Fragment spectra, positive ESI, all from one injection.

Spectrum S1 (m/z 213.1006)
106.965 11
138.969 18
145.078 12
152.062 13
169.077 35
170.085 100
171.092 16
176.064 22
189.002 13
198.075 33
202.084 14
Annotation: Ion C13H13N2O+, likely [M+H]+ of C13H12N2O; structure open. RT = 203 s.
Possible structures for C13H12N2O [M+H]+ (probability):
  Harmine, COc1ccc2c(c1)[nH]c1c(C)nccc12, p=47%
  6-Methoxyharman, COc1ccc2[nH]c3c(C)nccc3c2c1, p=9%
  not listed, p=44%
Peak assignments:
  m/z 171.092 C11H11N2+ (loss of C2H2O)
  m/z 169.077 C11H9N2+ (loss of C2H4O)

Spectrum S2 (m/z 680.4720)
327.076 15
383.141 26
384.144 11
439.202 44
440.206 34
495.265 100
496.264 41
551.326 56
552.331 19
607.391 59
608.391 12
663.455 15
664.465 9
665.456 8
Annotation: The ion is C42H67NO4P+. Class: Organic phosphoric acids and derivatives. RT = 446 s.
Peak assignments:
  m/z 663.455 C42H64O4P+ (loss of NH3)
  m/z 607.391 C38H56O4P+ (loss of C4H11N)
  m/z 551.326 C34H48O4P+
  m/z 496.264 C29H39NO4P+
  m/z 495.265 C30H40O4P+
  m/z 439.202 C26H32O4P+
  m/z 383.141 C22H24O4P+

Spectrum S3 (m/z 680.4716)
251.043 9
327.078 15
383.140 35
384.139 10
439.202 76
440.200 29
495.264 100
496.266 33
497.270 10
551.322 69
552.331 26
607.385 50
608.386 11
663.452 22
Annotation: The ion is C42H67NO4P+. RT = 449 s.
Peak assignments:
  m/z 663.452 C42H64O4P+ (loss of NH3)
  m/z 607.385 C38H56O4P+ (loss of C4H11N)
  m/z 551.322 C34H48O4P+
  m/z 495.264 C30H40O4P+
  m/z 440.200 C25H31NO4P+
  m/z 439.202 C26H32O4P+
  m/z 384.139 C21H23NO4P+
  m/z 383.140 C22H24O4P+

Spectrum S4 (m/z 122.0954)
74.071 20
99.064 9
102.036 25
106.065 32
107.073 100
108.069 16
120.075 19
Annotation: Ion C8H12N+, likely [M+H]+ of C8H11N; structure open. RT = 499 s.
Possible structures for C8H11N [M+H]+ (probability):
  N,N-Dimethylaniline, CN(C)c1ccccc1, p=22%
  N,4-dimethylaniline, CNc1ccc(C)cc1, p=4%
  not listed, p=74%
Peak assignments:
  m/z 106.065 C7H8N+ (loss of CH4)

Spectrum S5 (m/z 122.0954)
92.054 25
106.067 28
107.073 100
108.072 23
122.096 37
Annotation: Ion C8H12N+, likely [M+H]+ of C8H11N; structure open. RT = 535 s

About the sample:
Mass spectrometer: maXis
Run details: dose: 10 µM; run type: standard; extract: methanol
Data set: NIH Pharmacologically Active Library
Accession: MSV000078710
